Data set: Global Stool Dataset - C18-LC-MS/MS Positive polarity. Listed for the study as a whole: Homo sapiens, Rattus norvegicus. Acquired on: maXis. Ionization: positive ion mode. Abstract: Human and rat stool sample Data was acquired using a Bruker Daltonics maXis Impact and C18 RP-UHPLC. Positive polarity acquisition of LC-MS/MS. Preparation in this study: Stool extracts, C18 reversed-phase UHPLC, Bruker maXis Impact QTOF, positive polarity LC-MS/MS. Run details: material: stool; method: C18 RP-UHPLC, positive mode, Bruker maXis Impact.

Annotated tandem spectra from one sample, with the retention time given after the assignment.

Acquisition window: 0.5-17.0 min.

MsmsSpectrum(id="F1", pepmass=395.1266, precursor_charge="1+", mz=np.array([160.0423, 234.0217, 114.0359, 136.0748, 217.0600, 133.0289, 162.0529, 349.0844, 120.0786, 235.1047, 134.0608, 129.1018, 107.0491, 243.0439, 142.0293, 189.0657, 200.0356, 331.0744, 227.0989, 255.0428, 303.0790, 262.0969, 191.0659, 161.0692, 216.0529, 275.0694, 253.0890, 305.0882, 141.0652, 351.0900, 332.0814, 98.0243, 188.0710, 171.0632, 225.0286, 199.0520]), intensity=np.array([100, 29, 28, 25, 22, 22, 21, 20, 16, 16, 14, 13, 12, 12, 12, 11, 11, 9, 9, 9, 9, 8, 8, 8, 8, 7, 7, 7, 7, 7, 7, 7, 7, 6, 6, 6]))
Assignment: Composition C18H23N2O6S+; not identified further. Another ion of the same compound would help confirm this. Confidence 0.91. tR 212 s.
Annotated peaks: 98.0243 C4H4NO2+; 107.0491 C7H7O+; 114.0359 C5H8NS+; 129.1018 C6H13N2O+; 133.0289 C8H5O2+; 134.0608 C8H8NO+; 136.0748 C8H10NO+; 141.0652 C6H9N2O2+; 160.0423 C6H10NO2S+; 161.0692 C9H9N2O+; 162.0529 C9H8NO2+; 171.0632 C8H11O4+; 188.0710 C11H10NO2+; 189.0657 C10H9N2O2+; 191.0659 C6H11N2O5+; 216.0529 C5H14NO6S+; 217.0600 C11H9N2O3+; 234.0217 C11H8NO3S+; 253.0890 C13H17O3S+; 255.0428 C10H11N2O4S+; 275.0694 C10H15N2O5S+; 303.0790 C15H15N2O3S+; 331.0744 C16H15N2O4S+; 349.0844 C16H17N2O5S+

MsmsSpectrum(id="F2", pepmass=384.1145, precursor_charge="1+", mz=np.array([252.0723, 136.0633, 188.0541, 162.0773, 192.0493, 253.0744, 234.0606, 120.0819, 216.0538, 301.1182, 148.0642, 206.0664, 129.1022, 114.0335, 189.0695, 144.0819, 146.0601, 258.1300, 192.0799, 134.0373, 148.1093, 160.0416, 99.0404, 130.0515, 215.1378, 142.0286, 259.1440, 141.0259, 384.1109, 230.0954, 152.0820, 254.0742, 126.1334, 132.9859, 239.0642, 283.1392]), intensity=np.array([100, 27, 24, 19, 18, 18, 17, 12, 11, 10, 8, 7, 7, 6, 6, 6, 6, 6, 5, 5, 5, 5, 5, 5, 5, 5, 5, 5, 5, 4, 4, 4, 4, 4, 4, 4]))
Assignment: [M+H]+ of C14H17N5O8. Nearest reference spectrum S-N6-succinyladenosine, O=C(O)CC(Nc1ncnc2c1ncn2C1OC(CO)C(O)C1O)C(=O)O; the fit is partial, so an isomer is as likely. Belongs to Nucleosides, nucleotides, and analogues / Purine nucleosides. tR 50 s.
Annotated peaks: 252.0723 C9H10N5O4+; 384.1109 precursor

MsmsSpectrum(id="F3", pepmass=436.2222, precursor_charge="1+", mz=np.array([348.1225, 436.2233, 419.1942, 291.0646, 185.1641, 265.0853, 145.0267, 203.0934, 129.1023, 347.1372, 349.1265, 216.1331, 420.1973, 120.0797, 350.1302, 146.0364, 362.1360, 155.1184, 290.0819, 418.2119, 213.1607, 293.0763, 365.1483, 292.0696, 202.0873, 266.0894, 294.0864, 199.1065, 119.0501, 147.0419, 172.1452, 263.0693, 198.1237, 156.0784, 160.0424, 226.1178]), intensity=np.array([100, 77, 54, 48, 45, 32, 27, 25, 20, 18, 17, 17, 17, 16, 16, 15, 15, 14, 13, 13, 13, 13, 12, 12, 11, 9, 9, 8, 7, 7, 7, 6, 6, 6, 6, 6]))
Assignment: Likely formula C25H29N3O4 ([M+H]+, ion C25H30N3O4+). Confidence 0.94. tR 219 s.
Candidates for C25H29N3O4 [M+H]+, with the chance of each: 0.28 Cadabicine, O=C1C=Cc2ccc(O)c(c2)Oc2ccc(cc2)C=CC(=O)NCCCNCCCCN1; 0.08 O=C1C=Cc2ccc(cc2)Oc2cc(ccc2O)C=CC(=O)NCCCNCCCCN1 (in silico); 0.64 none of these
Annotated peaks: 119.0501 C8H7O+; 120.0797 C8H10N+; 129.1023 C6H13N2O+; 155.1184 C8H15N2O+; 185.1641 C10H21N2O+; 198.1237 C9H16N3O2+; 199.1065 C9H15N2O3+; 202.0873 C12H12NO2+; 213.1607 C11H21N2O2+; 216.1331 C9H18N3O3+; 226.1178 C10H16N3O3+; 263.0693 C17H11O3+; 265.0853 C17H13O3+; 290.0819 C18H12NO3+; 291.0646 C18H11O4+; 294.0864 C16H12N3O3+; 347.1372 C21H19N2O3+; 348.1225 C21H18NO4+; 362.1360 C22H20NO4+; 365.1483 C21H21N2O4+; 418.2119 C25H28N3O3+; 419.1942 C25H27N2O4+; 436.2233 precursor

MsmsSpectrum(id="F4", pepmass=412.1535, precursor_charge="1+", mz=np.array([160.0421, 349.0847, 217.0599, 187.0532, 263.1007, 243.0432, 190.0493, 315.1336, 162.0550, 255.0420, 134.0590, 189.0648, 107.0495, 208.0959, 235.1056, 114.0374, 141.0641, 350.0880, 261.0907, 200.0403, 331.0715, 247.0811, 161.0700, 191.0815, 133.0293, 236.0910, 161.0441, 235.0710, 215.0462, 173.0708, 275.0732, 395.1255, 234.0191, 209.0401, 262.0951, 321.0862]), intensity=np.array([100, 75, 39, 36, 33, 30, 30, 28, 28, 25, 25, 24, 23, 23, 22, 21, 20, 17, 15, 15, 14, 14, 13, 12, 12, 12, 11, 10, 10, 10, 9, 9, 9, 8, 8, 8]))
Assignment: Likely formula C18H22N2O6S ([M+NH4]+, ion C18H26N3O6S+). Confidence 0.92. tR 213 s.
Annotated peaks: 107.0495 C7H7O+; 114.0374 C5H8NS+; 133.0293 C8H5O2+; 134.0590 C8H8NO+; 141.0641 C6H9N2O2+; 160.0421 C6H10NO2S+; 161.0700 C9H9N2O+; 162.0550 C9H8NO2+; 173.0708 C10H9N2O+; 189.0648 C10H9N2O2+; 190.0493 C10H8NO3+; 191.0815 C10H11N2O2+; 208.0959 C11H14NO3+; 217.0599 C11H9N2O3+; 235.0710 C11H11N2O4+; 235.1056 C12H15N2O3+; 236.0910 C12H14NO4+; 243.0432 C9H11N2O4S+; 255.0420 C10H11N2O4S+; 261.0907 C10H17N2O4S+; 263.1007 C13H15N2O4+; 275.0732 C15H15O3S+; 321.0862 C15H17N2O4S+; 331.0715 C16H15N2O4S+; 349.0847 C16H17N2O5S+; 395.1255 C18H23N2O6S+

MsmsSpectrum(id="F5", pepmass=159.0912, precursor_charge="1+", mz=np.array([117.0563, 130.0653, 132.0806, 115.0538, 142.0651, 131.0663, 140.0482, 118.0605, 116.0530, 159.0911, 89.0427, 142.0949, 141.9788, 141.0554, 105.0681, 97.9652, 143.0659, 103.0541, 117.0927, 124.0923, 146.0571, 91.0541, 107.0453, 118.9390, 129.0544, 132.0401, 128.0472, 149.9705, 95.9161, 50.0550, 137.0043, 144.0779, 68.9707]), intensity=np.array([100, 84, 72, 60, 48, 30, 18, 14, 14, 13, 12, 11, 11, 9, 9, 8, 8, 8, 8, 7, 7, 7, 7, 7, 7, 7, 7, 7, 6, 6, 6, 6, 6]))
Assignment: Likely formula C10H10N2 ([M+H]+, ion C10H11N2+). Likely class: Indoles and derivatives. Confidence 0.92. tR 54 s.
Candidates for C10H10N2 [M+H]+, with the chance of each: 0.39 1,2,3,4-tetrahydropyrrolo[2,3-b]indole, c1ccc2c3c([nH]c2c1)NCC3; 0.10 3-(aziridin-2-yl)-1H-indole, c1ccc2c(C3CN3)c[nH]c2c1; 0.06 2-(1H-indol-3-yl)ethanimine, N=CCc1c[nH]c2ccccc12; 0.45 none of these
Annotated peaks: 91.0541 C7H7+; 103.0541 C8H7+; 105.0681 C8H9+; 115.0538 C9H7+; 130.0653 C9H8N+; 132.0806 C9H10N+; 142.0651 C10H8N+; 159.0911 precursor

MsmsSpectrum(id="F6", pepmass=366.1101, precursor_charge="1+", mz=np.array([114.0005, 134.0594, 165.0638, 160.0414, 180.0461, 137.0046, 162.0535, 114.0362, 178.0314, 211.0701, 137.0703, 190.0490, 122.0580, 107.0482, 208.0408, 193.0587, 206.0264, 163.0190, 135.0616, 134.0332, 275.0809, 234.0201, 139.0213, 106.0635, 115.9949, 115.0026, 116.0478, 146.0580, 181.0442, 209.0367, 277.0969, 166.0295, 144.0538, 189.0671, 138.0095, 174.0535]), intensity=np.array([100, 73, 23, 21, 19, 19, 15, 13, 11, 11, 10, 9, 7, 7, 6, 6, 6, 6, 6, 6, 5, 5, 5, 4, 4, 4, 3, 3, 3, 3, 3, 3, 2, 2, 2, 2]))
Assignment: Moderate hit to Amoxicillin, CC1(C)SC2C(NC(=O)C(N)c3ccc(O)cc3)C(=O)N2C1C(=O)O; C16H19N3O5S as [M+H]+. The formula is firmer than the structure. Class: Lactams. tR 42 s.
Annotated peaks: 106.0635 C7H8N+; 107.0482 C7H7O+; 114.0005 C4H4NOS+; 114.0362 C5H8NS+; 116.0478 C8H6N+; 134.0594 C8H8NO+; 137.0046 C7H5OS+; 137.0703 C7H9N2O+; 160.0414 C6H10NO2S+; 162.0535 C9H8NO2+; 165.0638 C8H9N2O2+; 178.0314 C9H8NOS+; 180.0461 C9H10NOS+; 190.0490 C10H8NO3+; 211.0701 C9H11N2O4+; 234.0201 C11H8NO3S+

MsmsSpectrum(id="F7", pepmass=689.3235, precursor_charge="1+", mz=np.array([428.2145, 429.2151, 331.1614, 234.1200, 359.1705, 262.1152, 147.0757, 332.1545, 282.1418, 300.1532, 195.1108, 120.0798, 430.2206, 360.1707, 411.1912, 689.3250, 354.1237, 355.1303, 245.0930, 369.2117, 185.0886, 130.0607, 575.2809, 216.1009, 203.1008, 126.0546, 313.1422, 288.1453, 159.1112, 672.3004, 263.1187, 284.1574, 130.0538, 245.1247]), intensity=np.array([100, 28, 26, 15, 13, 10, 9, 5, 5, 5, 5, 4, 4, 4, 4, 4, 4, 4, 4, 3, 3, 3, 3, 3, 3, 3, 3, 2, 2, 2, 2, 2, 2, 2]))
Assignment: Likely formula C31H44N8O10 ([M+H]+, ion C31H45N8O10+). Confidence 0.90. tR 206 s.
Annotated peaks: 120.0798 C8H10N+; 147.0757 C5H11N2O3+; 234.1200 C7H16N5O4+; 689.3250 precursor

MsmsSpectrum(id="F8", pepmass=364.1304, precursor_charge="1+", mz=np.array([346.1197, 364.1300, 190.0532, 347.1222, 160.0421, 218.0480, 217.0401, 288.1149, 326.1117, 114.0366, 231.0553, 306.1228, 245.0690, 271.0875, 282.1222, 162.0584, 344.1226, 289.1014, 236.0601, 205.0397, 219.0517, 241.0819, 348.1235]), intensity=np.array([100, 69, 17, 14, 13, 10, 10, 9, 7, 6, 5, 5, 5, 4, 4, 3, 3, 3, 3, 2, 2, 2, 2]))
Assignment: Likely formula C17H18FN3O5 ([M+H]+, ion C17H19FN3O5+). Likely class: Quinolines and derivatives. Confidence 0.97. tR 198 s.
Annotated peaks: 288.1149 C15H15FN3O2+; 306.1228 C15H17FN3O3+; 346.1197 C17H17FN3O4+; 364.1300 precursor

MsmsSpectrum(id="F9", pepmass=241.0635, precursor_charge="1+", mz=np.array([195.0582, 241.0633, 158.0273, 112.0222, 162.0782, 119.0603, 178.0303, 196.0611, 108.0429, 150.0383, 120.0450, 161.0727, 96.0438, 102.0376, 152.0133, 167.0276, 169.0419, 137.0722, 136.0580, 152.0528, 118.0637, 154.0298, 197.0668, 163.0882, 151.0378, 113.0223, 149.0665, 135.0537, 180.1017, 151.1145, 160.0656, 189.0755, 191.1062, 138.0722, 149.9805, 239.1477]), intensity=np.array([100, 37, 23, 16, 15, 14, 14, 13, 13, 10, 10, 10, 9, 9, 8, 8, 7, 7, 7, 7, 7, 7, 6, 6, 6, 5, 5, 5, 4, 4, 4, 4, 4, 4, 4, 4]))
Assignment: Ion formula probably C10H13N2O3S+. Confidence 0.55. tR 159 s.
Annotated peaks: 96.0438 C5H6NO+; 102.0376 C4H8NS+; 108.0429 C6H6NO+; 112.0222 C5H6NS+; 113.0223 C5H5O3+; 118.0637 C8H8N+; 119.0603 C7H7N2+; 120.0450 C7H6NO+; 135.0537 C7H7N2O+; 150.0383 C8H8NS+; 151.0378 C8H7O3+; 152.0528 C8H10NS+; 158.0273 C6H8NO2S+; 167.0276 C7H7N2OS+; 169.0419 C7H9N2OS+; 178.0303 C9H8NOS+; 195.0582 C9H11N2OS+; 241.0633 precursor

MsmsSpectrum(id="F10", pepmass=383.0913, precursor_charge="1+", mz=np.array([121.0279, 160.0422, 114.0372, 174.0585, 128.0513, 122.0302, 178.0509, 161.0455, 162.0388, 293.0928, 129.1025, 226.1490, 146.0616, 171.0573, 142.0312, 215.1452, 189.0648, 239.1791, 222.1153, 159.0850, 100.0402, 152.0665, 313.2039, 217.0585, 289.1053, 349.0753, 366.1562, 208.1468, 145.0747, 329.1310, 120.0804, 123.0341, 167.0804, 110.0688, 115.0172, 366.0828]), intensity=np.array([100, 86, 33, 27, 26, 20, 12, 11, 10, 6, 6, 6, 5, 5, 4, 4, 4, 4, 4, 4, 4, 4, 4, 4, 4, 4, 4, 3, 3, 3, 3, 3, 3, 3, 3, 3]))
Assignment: Likely formula C16H18N2O7S ([M+H]+, ion C16H19N2O7S+). Likely class: Carboxylic acids and derivatives. Confidence 0.93. tR 217 s.
Candidates for C16H18N2O7S [M+H]+, with the chance of each: 0.22 CC1(C)SC(C(NC(=O)C(=O)c2ccc(O)cc2)C(=O)O)NC1C(=O)O (in silico); 0.78 none of these
Annotated peaks: 114.0372 C5H8NS+; 121.0279 C7H5O2+; 128.0513 C6H10NS+; 129.1025 C6H13N2O+; 142.0312 C6H8NOS+; 146.0616 C6H12NOS+; 160.0422 C6H10NO2S+; 162.0388 C5H8NO5+; 171.0573 C7H11N2OS+; 174.0585 C7H12NO2S+; 189.0648 C10H9N2O2+; 293.0928 C14H17N2O3S+

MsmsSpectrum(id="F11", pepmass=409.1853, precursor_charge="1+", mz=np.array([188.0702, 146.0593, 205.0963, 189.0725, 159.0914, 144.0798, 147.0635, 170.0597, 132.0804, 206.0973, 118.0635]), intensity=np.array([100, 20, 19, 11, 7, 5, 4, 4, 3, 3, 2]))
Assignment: Composition C22H25N4O4+; not identified further. Likely class: Indoles and derivatives. Confidence 0.99. tR 57 s.
Candidates for C11H12N2O2 [2M+H]+, with the chance of each: 0.30 Tryptophan, NC(Cc1c[nH]c2ccccc12)C(=O)O; 0.70 none of these
Annotated peaks: 144.0798 C10H10N+; 146.0593 C9H8NO+; 159.0914 C10H11N2+; 188.0702 C11H10NO2+; 205.0963 C11H13N2O2+

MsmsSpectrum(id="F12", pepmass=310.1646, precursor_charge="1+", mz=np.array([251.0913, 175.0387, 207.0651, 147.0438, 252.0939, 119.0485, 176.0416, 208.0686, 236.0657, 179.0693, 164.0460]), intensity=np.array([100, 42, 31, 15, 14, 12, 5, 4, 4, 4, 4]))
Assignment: [M]+, C16H24NO5, COc1cc(C=CC(=O)OCC[N+](C)(C)C)cc(OC)c1O, Sinapine [level 2] Stereochemistry is not determined. Belongs to Phenylpropanoids and polyketides > Cinnamic acids and derivatives. tR 175 s.
Annotated peaks: 119.0485 C8H7O+; 147.0438 C9H7O2+ coumaroyl acylium; 179.0693 C10H11O3+ from *C=Cc1cc(OC)c(O)c(OC)c1; 207.0651 C11H11O4+ from *C(=O)C=Cc1cc(OC)c(O)c(OC)c1; 251.0913 C13H15O5+ from *CCOC(=O)C=Cc1cc(OC)c(O)c(OC)c1

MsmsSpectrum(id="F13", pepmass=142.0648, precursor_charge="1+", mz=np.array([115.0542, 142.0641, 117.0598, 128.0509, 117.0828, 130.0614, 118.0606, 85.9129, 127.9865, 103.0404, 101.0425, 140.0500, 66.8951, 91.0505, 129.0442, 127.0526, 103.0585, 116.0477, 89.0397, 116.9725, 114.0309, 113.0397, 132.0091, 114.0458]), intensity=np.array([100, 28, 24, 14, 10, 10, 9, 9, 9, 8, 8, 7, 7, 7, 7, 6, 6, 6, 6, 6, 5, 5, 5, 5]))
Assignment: Composition C10H8N+; not identified further. May be an in-source fragment. Confidence 0.95. tR 60 s.
Annotated peaks: 89.0397 C7H5+; 113.0397 C9H5+; 115.0542 C9H7+; 116.0477 C8H6N+; 142.0641 precursor

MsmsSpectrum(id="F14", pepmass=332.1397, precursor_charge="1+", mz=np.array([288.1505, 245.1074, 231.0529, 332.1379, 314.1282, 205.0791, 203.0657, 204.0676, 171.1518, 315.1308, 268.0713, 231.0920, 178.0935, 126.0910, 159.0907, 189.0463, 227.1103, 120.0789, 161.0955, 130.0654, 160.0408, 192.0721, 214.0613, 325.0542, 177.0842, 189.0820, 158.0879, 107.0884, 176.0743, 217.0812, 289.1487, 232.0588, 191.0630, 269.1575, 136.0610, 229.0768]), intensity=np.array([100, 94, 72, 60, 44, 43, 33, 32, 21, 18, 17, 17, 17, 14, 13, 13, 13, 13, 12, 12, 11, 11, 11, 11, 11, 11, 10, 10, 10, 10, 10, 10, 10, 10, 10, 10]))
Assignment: Likely formula C17H18FN3O3 ([M+H]+, ion C17H19FN3O3+). Likely class: Quinolines and derivatives. Confidence 0.94. tR 194 s.
Annotated peaks: 120.0789 C8H10N+; 126.0910 C7H12NO+; 160.0408 C6H7FNO3+; 189.0463 C10H6FN2O+; 189.0820 C11H10FN2+; 191.0630 C10H8FN2O+; 288.1505 C16H19FN3O+; 314.1282 C17H17FN3O2+; 332.1379 precursor

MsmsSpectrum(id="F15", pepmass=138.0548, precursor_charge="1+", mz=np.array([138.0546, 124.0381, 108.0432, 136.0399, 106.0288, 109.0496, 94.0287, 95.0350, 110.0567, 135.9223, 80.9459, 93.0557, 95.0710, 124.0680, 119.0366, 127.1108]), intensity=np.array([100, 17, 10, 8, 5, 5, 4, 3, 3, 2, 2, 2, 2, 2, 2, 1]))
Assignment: Composition C7H8NO2+; not identified further. Confidence 1.00. tR 67 s.
Annotated peaks: 94.0287 C5H4NO+; 106.0288 C6H4NO+; 108.0432 C6H6NO+; 124.0381 C6H6NO2+; 138.0546 precursor

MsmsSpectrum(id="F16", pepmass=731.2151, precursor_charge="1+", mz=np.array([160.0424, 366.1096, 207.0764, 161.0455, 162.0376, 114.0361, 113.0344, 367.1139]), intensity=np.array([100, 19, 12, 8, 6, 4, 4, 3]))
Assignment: Composition C32H39N6O10S2+; not identified further. Likely class: Peptidomimetics. Confidence 0.99. tR 181 s.
Candidates, with the chance of each: 0.30 Amoxicillin, CC1(C)SC2C(NC(=O)C(N)c3ccc(O)cc3)C(=O)N2C1C(=O)O as [2M+H]+; 0.09 amoxicillin diketopiperazine, CC1(C)SC(C2NC(=O)C(c3ccc(O)cc3)NC2=O)NC1C(=O)O as [2M+H]+; 0.04 CC1(C)SC(C(NC(=O)C(N)c2ccc(O)cc2)C(=O)NC(C(=O)NC2C(=O)N3C2SC(C)(C)C3C(=O)O)c2ccc(O)cc2)NC1C(=O)O as [M+H]+; 0.57 none of these
Annotated peaks: 114.0361 C5H8NS+; 160.0424 C6H10NO2S+; 207.0764 C10H11N2O3+

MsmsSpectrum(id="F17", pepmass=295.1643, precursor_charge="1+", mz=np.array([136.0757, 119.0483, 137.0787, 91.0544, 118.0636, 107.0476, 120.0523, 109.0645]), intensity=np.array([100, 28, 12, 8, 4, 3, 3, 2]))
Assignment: C15H22N2O4, [M+H]+: H-Tyr-Leu-OH or an isomer (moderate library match). CC(C)CC(NC(=O)C(N)Cc1ccc(O)cc1)C(=O)O Alternative with the same formula: H-Tyr-Ile-OH (CCC(C)C(NC(=O)C(N)Cc1ccc(O)cc1)C(=O)O). (Carboxylic acids and derivatives). tR 138 s.
Annotated peaks: 91.0544 C7H7+; 119.0483 C8H7O+; 136.0757 C8H10NO+
